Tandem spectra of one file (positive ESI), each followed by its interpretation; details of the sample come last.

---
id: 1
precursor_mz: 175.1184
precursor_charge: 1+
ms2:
- [175.117, 23]
- [158.093, 29, "C6H12N3O2+ (NH3 lost)"]
- [130.097, 46, "C5H12N3O+ (CH3NO lost)"]
- [130.048, 31]
- [116.071, 133, "C5H10NO2+ (CH5N3 lost)"]
- [115.085, 15]
- [113.074, 19]
- [112.086, 34, "C5H10N3+ (CH5NO2 lost)"]
- [104.952, 19]
- [98.981, 17]
- [88.076, 29, "C4H10NO+ (C2H5N3O lost)"]
- [87.958, 14]
- [78.034, 20]
- [72.080, 16, "C4H10N+"]
- [71.049, 25, "C4H7O+"]
- [70.065, 999, "C4H8N+"]
- [60.056, 300]
- [42.034, 27]
Assignment: Putatively Arginine (C6H14N4O2, [M+H]+): NC(CCCNC(=N)N)C(=O)O Stereochemistry is not determined. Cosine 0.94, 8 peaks.

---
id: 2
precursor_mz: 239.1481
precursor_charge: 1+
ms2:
- [203.125, 58]
- [177.112, 27]
- [163.149, 72]
- [159.114, 36]
- [133.101, 111]
- [89.059, 225, "C4H9O2+"]
- [84.958, 41]
- [67.054, 38]
- [55.028, 50]
- [45.034, 999, "C2H5O+"]
Assignment: Likely formula C10H22O6 ([M+H]+, ion C10H23O6+). (p = 0.95).
Structure candidates for C10H22O6 [M+H]+, most likely first: pentaethylene glycol, OCCOCCOCCOCCOCCO 0.50; other 0.50

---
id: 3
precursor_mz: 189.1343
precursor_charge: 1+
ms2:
- [189.134, 183, "C7H17N4O2+ precursor"]
- [172.104, 107]
- [144.112, 312, "C6H14N3O+ (CH3NO lost)"]
- [142.157, 171]
- [133.060, 123]
- [130.089, 142]
- [126.102, 168, "C6H12N3+ (CH5NO2 lost)"]
- [109.076, 124, "C6H9N2+ (CH8N2O2 lost)"]
- [102.055, 72]
- [97.076, 77, "C5H9N2+ (C2H8N2O2 lost)"]
- [86.124, 10]
- [86.096, 170, "C5H12N+"]
- [85.064, 35, "C5H9O+"]
- [84.082, 999, "C5H10N+"]
- [60.083, 10]
- [60.056, 177]
Assignment: Neutral formula C7H16N4O2 ([M+H]+); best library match Homoarginine, SMILES C(=O)(O)C(N)CCCCNC(=N)N. Regioisomers cannot be ruled out by MS2. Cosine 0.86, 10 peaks.

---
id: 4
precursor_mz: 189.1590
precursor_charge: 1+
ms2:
- [171.056, 56]
- [161.073, 23]
- [144.138, 102, "C8H18NO+ (CH3NO lost)"]
- [144.090, 13]
- [142.045, 93]
- [130.084, 110]
- [127.988, 93]
- [102.056, 43]
- [97.867, 21]
- [84.081, 999, "C5H10N+"]
- [74.024, 31]
- [60.080, 388, "C3H10N+"]
- [57.070, 87, "C4H9+"]
- [56.943, 45]
Assignment: Tentative: Nepsilon,nepsilon,nepsilon-trimethyllysine (C9H20N2O2, [M+H]+), C[N+](C)(C)CCCCC(N)C(=O)[O-], or a close isomer. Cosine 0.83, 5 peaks.

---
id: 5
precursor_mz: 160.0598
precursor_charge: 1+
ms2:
- [132.064, 96, "C5H10NO3+ (CO lost)"]
- [116.057, 16]
- [114.137, 14]
- [114.054, 262, "C5H8NO2+ (CH2O2 lost)"]
- [102.054, 47]
- [101.049, 96]
- [88.038, 119, "C3H6NO2+ (C3H4O2 lost)"]
- [86.061, 999, "C4H8NO+ (C2H2O3 lost)"]
- [74.060, 625, "C3H8NO+ (C3H2O3 lost)"]
- [70.064, 96, "C4H8N+ (C2H2O4 lost)"]
- [68.048, 66, "C4H6N+ (C2H4O4 lost)"]
- [60.045, 381, "C2H6NO+"]
- [59.037, 17]
- [58.029, 52, "C2H4NO+"]
- [56.050, 943, "C3H6N+"]
- [44.050, 43, "C2H6N+"]
- [42.035, 881, "C2H4N+"]
- [41.039, 54, "C3H5+"]
Assignment: Composition C6H10NO4+; not identified further. Class: Carboxylic acids and derivatives. (p = 0.99).

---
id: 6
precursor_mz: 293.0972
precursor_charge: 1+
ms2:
- [293.099, 10, "C10H17N2O8+ precursor"]
- [247.088, 23]
- [161.067, 23]
- [160.060, 881, "C6H10NO4+"]
- [133.068, 18]
- [132.065, 999, "C5H10NO3+"]
- [114.054, 130, "C5H8NO2+"]
- [104.068, 13]
- [102.055, 27, "C4H8NO2+"]
- [88.038, 47, "C3H6NO2+"]
- [87.064, 13]
- [86.060, 88, "C4H8NO+"]
- [74.060, 92, "C3H8NO+"]
- [60.045, 14, "C2H6NO+"]
- [56.050, 12, "C3H6N+"]
- [44.051, 16]
- [43.019, 21]
Assignment: [M+H]+ of EDTA (C10H16N2O8); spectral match. O=C(O)CN(CCN(CC(=O)O)CC(=O)O)CC(=O)O. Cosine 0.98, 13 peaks.

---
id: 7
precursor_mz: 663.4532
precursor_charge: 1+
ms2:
- [663.453, 999, "C42H64O4P+ precursor"]
- [645.590, 19]
- [608.390, 185]
- [607.389, 905, "C38H56O4P+ (C4H8 lost)"]
- [552.332, 73]
- [551.327, 465, "C34H48O4P+"]
- [496.263, 24]
- [495.263, 252, "C30H40O4P+"]
- [439.205, 69, "C26H32O4P+"]
- [396.360, 10]
- [383.138, 16, "C22H24O4P+"]
- [338.335, 10]
- [283.180, 11]
- [137.045, 16]
- [121.049, 11]
- [117.069, 19]
- [113.058, 12]
- [57.071, 27]
- [45.045, 25]
Assignment: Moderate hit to Tris(2,4-di-tert-butylphenyl)phosphate, CC(C)(C)c1ccc(OP(=O)(Oc2ccc(C(C)(C)C)cc2C(C)(C)C)Oc2ccc(C(C)(C)C)cc2C(C)(C)C)c(C(C)(C)C)c1; C42H63O4P as [M+H]+. The formula is firmer than the structure. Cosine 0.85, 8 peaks.

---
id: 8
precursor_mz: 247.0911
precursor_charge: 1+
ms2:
- [201.042, 17]
- [201.013, 51]
- [188.073, 83]
- [160.061, 723, "C6H10NO4+ (C3H5NO2 lost)"]
- [146.046, 81]
- [143.080, 118, "C6H11N2O2+"]
- [132.111, 29]
- [132.065, 999, "C5H10NO3+"]
- [131.953, 37]
- [124.088, 13]
- [121.085, 42, "C5H13O3+"]
- [119.082, 56, "C4H11N2O2+"]
- [116.066, 54]
- [114.094, 10]
- [114.055, 170, "C5H8NO2+"]
- [102.055, 29]
- [89.074, 60]
- [89.004, 43]
- [88.074, 17]
- [88.041, 409]
- [86.060, 240, "C4H8NO+"]
- [74.058, 54]
- [60.044, 101, "C2H6NO+"]
Assignment: Composition C9H15N2O6+; not identified further. (p = 1.00).
Structure candidates, most likely first: O=C(O)CN(CO)CCN(CC(=O)O)CC(=O)O as [M+H-H2O]+ 0.17; C=[N+](CCN(CC(=O)O)CC(=O)O)CC(=O)O as [M]+ 0.06; other 0.77

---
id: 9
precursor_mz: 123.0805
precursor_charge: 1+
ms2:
- [123.081, 926, "C8H11O+ precursor"]
- [108.058, 280, "C7H8O+•"]
- [106.049, 308]
- [105.069, 260, "C8H9+ (H2O lost)"]
- [95.121, 12]
- [95.085, 219, "C7H11+ (CO lost)"]
- [95.056, 248]
- [94.064, 103]
- [93.110, 18]
- [93.069, 558, "C7H9+ (CH2O lost)"]
- [91.053, 154, "C7H7+ (CH4O lost)"]
- [83.050, 42, "C5H7O+ (C3H4 lost)"]
- [79.052, 171]
- [77.038, 469, "C6H5+ (C2H6O lost)"]
- [69.033, 134, "C4H5O+ (C4H6 lost)"]
- [67.055, 999, "C5H7+ (C3H4O lost)"]
- [55.017, 20]
- [43.018, 408, "C2H3O+ (C6H8 lost)"]
- [42.034, 110]
Assignment: Composition C8H11O+; not identified further. (p = 0.99).

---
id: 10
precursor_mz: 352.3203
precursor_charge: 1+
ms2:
- [335.295, 360, "C22H39O2+ (NH3 lost)"]
- [307.298, 188, "C21H39O+ (CH3NO lost)"]
- [293.139, 153]
- [291.229, 193]
- [239.198, 151]
- [227.099, 275]
- [221.007, 215]
- [195.172, 171]
- [195.131, 210]
- [177.163, 273, "C13H21+"]
- [142.158, 212]
- [141.130, 385]
- [137.096, 227, "C9H13O+"]
- [131.066, 188]
- [123.117, 400, "C9H15+"]
- [121.101, 366, "C9H13+"]
- [121.087, 338]
- [113.092, 179]
- [111.044, 302, "C6H7O2+"]
- [109.103, 653]
- [100.112, 310]
- [95.082, 607]
- [83.085, 194, "C6H11+"]
- [82.073, 416]
- [81.070, 999, "C6H9+"]
- [71.086, 431, "C5H11+"]
- [71.050, 156, "C4H7O+"]
- [69.071, 478, "C5H9+"]
Assignment: Composition C22H42NO2+; not identified further. (p = 0.98).

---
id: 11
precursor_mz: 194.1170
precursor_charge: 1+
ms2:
- [176.102, 134]
- [135.044, 449, "C8H7O2+ (C3H9N lost)"]
- [107.104, 21]
- [107.081, 75]
- [107.050, 999, "C7H7O+ (C4H9NO lost)"]
- [58.065, 590, "C3H8N+"]
- [44.050, 115, "C2H6N+"]
Assignment: Composition C11H16NO2+; not identified further. (p = 1.00).
Structure candidates for C11H16NO2 [M]+, most likely first: (4-carboxyphenyl)methyl-trimethylazanium, C[N+](C)(C)Cc1ccc(C(=O)O)cc1 0.41; other 0.59

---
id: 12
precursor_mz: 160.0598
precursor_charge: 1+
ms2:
- [132.066, 165, "C5H10NO3+ (CO lost)"]
- [86.096, 41]
- [86.059, 999, "C4H8NO+ (C2H2O3 lost)"]
- [74.057, 81]
- [68.049, 226, "C4H6N+ (C2H4O4 lost)"]
- [60.046, 89]
- [56.050, 106, "C3H6N+"]
- [44.050, 101, "C2H6N+"]
- [42.062, 13]
- [42.034, 320, "C2H4N+"]
Assignment: Composition C6H10NO4+; not identified further. (p = 0.99).

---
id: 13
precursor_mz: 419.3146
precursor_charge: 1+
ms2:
- [167.034, 28, "C8H7O4+"]
- [150.026, 22]
- [149.023, 850, "C8H5O3+"]
- [86.105, 14]
- [85.102, 531, "C6H13+"]
- [72.089, 41]
- [71.086, 999, "C5H11+"]
- [57.071, 591, "C4H9+"]
- [43.055, 157, "C3H7+"]
Assignment: Level 2: Bis(3,5,5-trimethylhexyl) phthalate | C26H42O4 | [M+H]+ | CC(CCOC(=O)c1ccccc1C(=O)OCCC(C)CC(C)(C)C)CC(C)(C)C The isomer Maxacalcitol (C=C1C(=CC=C2CCCC3(C)C2CCC3C(C)OCCC(C)(C)O)CC(O)CC1O) fits about as well. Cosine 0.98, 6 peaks.

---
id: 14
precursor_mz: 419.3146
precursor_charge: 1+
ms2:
- [419.314, 10, "C26H43O4+ precursor"]
- [362.016, 60]
- [346.129, 87]
- [331.261, 41]
- [330.155, 56]
- [278.147, 14]
- [234.930, 56]
- [227.124, 64]
- [202.090, 61]
- [150.023, 50]
- [149.023, 682, "C8H5O3+"]
- [139.108, 51]
- [108.043, 34]
- [89.059, 154]
- [85.101, 603, "C6H13+"]
- [79.052, 29]
- [72.048, 12]
- [71.086, 999, "C5H11+"]
- [57.070, 530, "C4H9+"]
- [45.045, 117]
- [43.054, 168, "C3H7+"]
- [43.018, 34]
Assignment: [M+H]+ of Bis(3,5,5-trimethylhexyl) phthalate (C26H42O4); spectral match. CC(CCOC(=O)c1ccccc1C(=O)OCCC(C)CC(C)(C)C)CC(C)(C)C Stereochemistry is not determined. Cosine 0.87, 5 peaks.

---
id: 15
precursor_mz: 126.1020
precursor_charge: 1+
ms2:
- [126.102, 80, "C6H12N3+ precursor"]
- [109.106, 12]
- [109.075, 346, "C6H9N2+ (NH3 lost)"]
- [97.076, 184, "C5H9N2+ (CH3N lost)"]
- [96.107, 16]
- [96.068, 999]
- [95.059, 126, "C5H7N2+ (CH5N lost)"]
- [85.078, 96]
- [84.937, 91]
- [81.070, 89]
- [80.048, 37, "C5H6N+ (CH6N2 lost)"]
- [68.050, 88, "C4H6N+ (C2H6N2 lost)"]
- [43.029, 49]
Assignment: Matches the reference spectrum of 3-methylhistamine. Formula C6H11N3, ion [M+H]+, structure c1ncn(C)c1CCN. No standard was run, so an isomer is possible. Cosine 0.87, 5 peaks.

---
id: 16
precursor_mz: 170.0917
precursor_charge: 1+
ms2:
- [170.092, 65, "C7H12N3O2+ precursor"]
- [152.086, 65]
- [126.102, 56, "C6H12N3+ (CO2 lost)"]
- [125.068, 135]
- [124.076, 95]
- [112.114, 36]
- [109.076, 507, "C6H9N2+ (CH3NO2 lost)"]
- [97.076, 294, "C5H9N2+ (C2H3NO2 lost)"]
- [96.938, 23]
- [96.069, 999]
- [96.013, 11]
- [95.059, 83, "C5H7N2+ (C2H5NO2 lost)"]
- [85.075, 43]
- [81.044, 25]
- [69.068, 52]
- [68.049, 192, "C4H6N+"]
- [59.056, 16]
- [58.065, 35]
- [56.048, 16]
- [42.034, 89]
Assignment: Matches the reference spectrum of 3-methylhistidine. Formula C7H11N3O2, ion [M+H]+, structure Cn1cncc1CC(N)C(=O)O. Alternative with the same formula: 1-Methyl-L-histidine (Cn1cnc(CC(N)C(=O)O)c1). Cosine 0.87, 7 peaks.

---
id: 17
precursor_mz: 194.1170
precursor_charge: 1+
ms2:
- [194.117, 453, "C11H16NO2+ precursor"]
- [135.995, 46]
- [135.085, 57]
- [135.044, 999, "C8H7O2+ (C3H9N lost)"]
- [108.111, 13]
- [108.077, 249]
- [58.065, 367, "C3H8N+"]
Assignment: Likely formula C11H15NO2 ([M+H]+, ion C11H16NO2+). (p = 0.95).
Structure candidates for C11H15NO2 [M+H]+, most likely first: 1,3-Benzodioxolylbutanamine, CCC(N)Cc1ccc2c(c1)OCO2 0.07; 3-[[ethyl(methyl)amino]methyl]benzoic acid, CCN(C)Cc1cccc(C(=O)O)c1 0.04; CNC(C)Cc1cccc(C(=O)O)c1 (in silico) 0.03; other 0.86

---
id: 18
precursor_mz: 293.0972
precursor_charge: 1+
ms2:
- [275.186, 14]
- [247.088, 24]
- [177.983, 20]
- [161.067, 49]
- [160.060, 950, "C6H10NO4+"]
- [134.041, 12]
- [133.069, 45]
- [132.065, 999, "C5H10NO3+"]
- [130.053, 19]
- [114.055, 174, "C5H8NO2+"]
- [88.039, 92, "C3H6NO2+"]
- [86.060, 95, "C4H8NO+"]
- [83.083, 53]
- [74.059, 62, "C3H8NO+"]
- [43.019, 52]
- [42.034, 28]
Assignment: C10H16N2O8, seen as [M+H]+. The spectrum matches EDTA, O=C(O)CN(CCN(CC(=O)O)CC(=O)O)CC(=O)O (MSI level 2). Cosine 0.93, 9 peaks.

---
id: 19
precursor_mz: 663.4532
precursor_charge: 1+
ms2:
- [663.452, 788, "C42H64O4P+ precursor"]
- [645.625, 52]
- [628.549, 77]
- [618.638, 27]
- [608.390, 259]
- [607.489, 14]
- [607.390, 999, "C38H56O4P+ (C4H8 lost)"]
- [552.330, 218]
- [552.065, 23]
- [551.326, 409, "C34H48O4P+"]
- [496.271, 75]
- [495.338, 16]
- [495.266, 419, "C30H40O4P+"]
- [457.176, 19]
- [381.244, 90]
- [354.191, 49]
- [320.102, 26]
- [249.146, 79]
- [193.088, 47]
- [161.085, 20]
- [102.061, 123]
- [85.100, 39]
- [69.069, 22]
- [57.033, 91]
- [45.045, 157]
Assignment: C42H63O4P, [M+H]+: Tris(2,4-di-tert-butylphenyl)phosphate or an isomer (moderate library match). CC(C)(C)c1ccc(OP(=O)(Oc2ccc(C(C)(C)C)cc2C(C)(C)C)Oc2ccc(C(C)(C)C)cc2C(C)(C)C)c(C(C)(C)C)c1. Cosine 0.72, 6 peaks.

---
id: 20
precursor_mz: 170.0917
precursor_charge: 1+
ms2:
- [170.091, 46, "C7H12N3O2+ precursor"]
- [153.067, 16, "C7H9N2O2+ (NH3 lost)"]
- [135.056, 20]
- [126.101, 112, "C6H12N3+ (CO2 lost)"]
- [125.106, 17]
- [125.070, 85, "C6H9N2O+ (CH3NO lost)"]
- [109.076, 294, "C6H9N2+ (CH3NO2 lost)"]
- [108.080, 15]
- [107.058, 31]
- [97.076, 165, "C5H9N2+ (C2H3NO2 lost)"]
- [96.068, 999]
- [95.119, 25]
- [95.061, 223, "C5H7N2+ (C2H5NO2 lost)"]
- [92.048, 22]
- [86.060, 29]
- [83.061, 109, "C4H7N2+ (C3H5NO2 lost)"]
- [81.043, 20]
- [80.049, 30]
- [72.938, 46]
- [68.050, 60, "C4H6N+"]
- [58.066, 26]
- [54.041, 37]
- [41.039, 70]
Assignment: [M+H]+, C7H11N3O2, Cn1cncc1CC(N)C(=O)O, 3-methylhistidine [level 2]. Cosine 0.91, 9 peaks.

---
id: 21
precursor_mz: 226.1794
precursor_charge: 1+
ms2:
- [181.172, 157]
- [181.156, 120]
- [180.175, 68, "C12H22N+ (CH2O2 lost)"]
- [173.128, 77]
- [154.157, 154]
- [149.135, 130]
- [138.125, 80]
- [131.085, 129, "C10H11+ (C3H13NO2 lost)"]
- [119.087, 192]
- [116.062, 189, "C9H8+•"]
- [114.089, 159]
- [113.058, 42]
- [112.075, 296, "C6H10NO+"]
- [109.067, 170]
- [107.084, 368]
- [97.102, 221]
- [95.085, 665, "C7H11+"]
- [93.071, 126, "C7H9+"]
- [91.055, 381]
- [83.084, 410]
- [81.070, 220, "C6H9+"]
- [79.054, 403, "C6H7+"]
- [72.080, 162, "C4H10N+"]
- [69.071, 330, "C5H9+"]
- [57.070, 82, "C4H9+"]
- [55.055, 999, "C4H7+"]
- [44.014, 164]
- [43.055, 450, "C3H7+"]
Assignment: Likely formula C13H23NO2 ([M+H]+, ion C13H24NO2+). (p = 0.92).

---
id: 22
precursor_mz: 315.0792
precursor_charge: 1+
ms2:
- [315.078, 999, "C10H16N2NaO8+ precursor"]
- [271.088, 6]
- [269.218, 7]
- [257.074, 100, "C8H14N2NaO6+ (C2H2O2 lost)"]
- [239.061, 24]
- [195.059, 15]
- [182.042, 167, "C6H9NNaO4+"]
- [181.091, 7]
- [174.098, 5]
- [154.010, 8, "C4H5NNaO4+"]
- [152.842, 14]
- [138.051, 9]
- [116.069, 8]
- [110.055, 8]
- [72.079, 19]
Assignment: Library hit: EDTA; C10H16N2O8; [M+Na]+; N(CCN(CC(=O)O)CC(=O)O)(CC(=O)O)CC(=O)O. Stereochemistry is not determined. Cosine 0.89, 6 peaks.

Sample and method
Sample origin: Homo sapiens
MS platform: 6545 Q-TOF LC/MS
Dataset: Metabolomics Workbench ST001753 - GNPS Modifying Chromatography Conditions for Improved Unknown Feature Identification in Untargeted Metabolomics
Tags: GNPS
